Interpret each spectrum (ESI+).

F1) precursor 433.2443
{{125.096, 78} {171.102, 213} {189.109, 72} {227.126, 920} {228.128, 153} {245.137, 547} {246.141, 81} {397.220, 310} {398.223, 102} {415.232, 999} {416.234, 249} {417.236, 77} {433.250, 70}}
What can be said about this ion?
Ion formula probably C21H37O9+. Elutes at 4.3 min.
Fragment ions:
  415.232: C21H35O8+
  397.220: C21H33O7+
  245.137: C12H21O5+
  227.126: C12H19O4+
  189.109: C9H17O4+
  171.102: C9H15O3+
  125.096: C8H13O+

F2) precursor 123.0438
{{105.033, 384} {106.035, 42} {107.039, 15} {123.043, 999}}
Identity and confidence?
Ion C7H7O2+, likely [M+H]+ of C7H6O2; structure open. (p = 0.93). Elutes at 3.8 min.
Fragment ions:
  123.043: C7H7O2+ precursor
  105.033: C7H5O+

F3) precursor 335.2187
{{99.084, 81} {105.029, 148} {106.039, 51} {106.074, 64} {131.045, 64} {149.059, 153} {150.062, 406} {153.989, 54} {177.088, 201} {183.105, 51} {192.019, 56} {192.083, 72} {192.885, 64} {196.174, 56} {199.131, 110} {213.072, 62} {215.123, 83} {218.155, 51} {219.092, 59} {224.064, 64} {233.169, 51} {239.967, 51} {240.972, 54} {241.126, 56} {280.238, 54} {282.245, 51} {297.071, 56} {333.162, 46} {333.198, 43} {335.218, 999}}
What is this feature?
Ion formula C18H32NaO4+; adduct and structure open. This ion alone may not settle the call. (p = 0.91). Elutes at 5.5 min.
Fragment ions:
  335.218: C18H32NaO4+ precursor
  215.123: C9H20NaO4+
  149.059: C9H9O2+
  131.045: C7H8NaO+
  105.029: C5H6NaO+

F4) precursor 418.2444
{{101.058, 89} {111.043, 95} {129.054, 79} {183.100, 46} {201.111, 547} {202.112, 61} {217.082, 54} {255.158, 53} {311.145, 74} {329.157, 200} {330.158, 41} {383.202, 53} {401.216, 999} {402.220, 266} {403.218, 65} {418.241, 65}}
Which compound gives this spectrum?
Ion formula C20H36NO8+; adduct and structure open. (p = 1.00). Elutes at 5.0 min.
Fragment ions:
  418.241: C20H36NO8+ precursor
  401.216: C20H33O8+
  383.202: C20H31O7+
  329.157: C16H25O7+
  255.158: C14H23O4+
  217.082: C13H13O3+
  201.111: C10H17O4+
  183.100: C10H15O3+
  129.054: C6H9O3+
  111.043: C6H7O2+
  101.058: C5H9O2+

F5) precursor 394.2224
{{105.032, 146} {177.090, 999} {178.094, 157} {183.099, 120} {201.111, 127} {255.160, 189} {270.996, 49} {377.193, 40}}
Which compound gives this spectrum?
Ion C21H32NO6+, likely [M+NH4]+ of C21H28O6; structure open. (p = 0.90). Elutes at 6.3 min.
Fragment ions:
  377.193: C21H29O6+
  201.111: C10H17O4+
  183.099: C10H15O3+
  177.090: C11H13O2+
  105.032: C7H5O+

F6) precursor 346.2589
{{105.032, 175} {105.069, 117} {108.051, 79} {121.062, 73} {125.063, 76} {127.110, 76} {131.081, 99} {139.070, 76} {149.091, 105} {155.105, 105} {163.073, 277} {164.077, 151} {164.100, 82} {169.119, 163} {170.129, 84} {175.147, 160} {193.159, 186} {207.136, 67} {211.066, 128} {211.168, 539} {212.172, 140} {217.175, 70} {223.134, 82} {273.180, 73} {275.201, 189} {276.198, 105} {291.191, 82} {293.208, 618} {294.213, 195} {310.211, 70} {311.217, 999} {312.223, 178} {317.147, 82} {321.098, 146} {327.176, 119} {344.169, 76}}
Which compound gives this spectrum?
Ion C18H36NO5+, likely [M+NH4]+ of C18H32O5; structure open. (p = 0.95). Elutes at 3.8 min.
Fragment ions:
  311.217: C18H31O4+
  293.208: C18H29O3+
  275.201: C18H27O2+
  211.168: C13H23O2+
  175.147: C13H19+
  163.073: C10H11O2+
  155.105: C9H15O2+
  127.110: C8H15O+
  105.069: C8H9+
  105.032: C7H5O+

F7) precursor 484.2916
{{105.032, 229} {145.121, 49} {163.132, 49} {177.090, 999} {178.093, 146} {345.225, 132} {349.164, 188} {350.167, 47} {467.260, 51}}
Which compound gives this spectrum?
Ion C25H42NO8+, likely [M+NH4]+ of C25H38O8; structure open. Class: Benzene and substituted derivatives. (p = 0.96). Elutes at 6.4 min.
Fragment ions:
  467.260: C25H39O8+
  345.225: C18H33O6+
  177.090: C11H13O2+
  163.132: C8H19O3+
  145.121: C8H17O2+
  105.032: C7H5O+

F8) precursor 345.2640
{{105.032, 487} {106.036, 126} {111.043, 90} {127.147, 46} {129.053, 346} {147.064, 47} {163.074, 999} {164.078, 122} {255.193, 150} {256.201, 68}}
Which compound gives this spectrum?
Ion C19H37O5+, likely [M+H]+ of C19H36O5; structure open. Class: Fatty Acyls. (p = 0.96). Elutes at 6.2 min.
Fragment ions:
  255.193: C15H27O3+
  163.074: C10H11O2+
  147.064: C6H11O4+
  129.053: C6H9O3+
  127.147: C9H19+
  111.043: C6H7O2+
  105.032: C7H5O+

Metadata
Species: Homo sapiens
Instrument: maXis
Study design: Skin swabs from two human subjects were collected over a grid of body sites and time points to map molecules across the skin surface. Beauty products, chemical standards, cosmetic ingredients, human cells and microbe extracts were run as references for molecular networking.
Run details: material: skin swab
Project: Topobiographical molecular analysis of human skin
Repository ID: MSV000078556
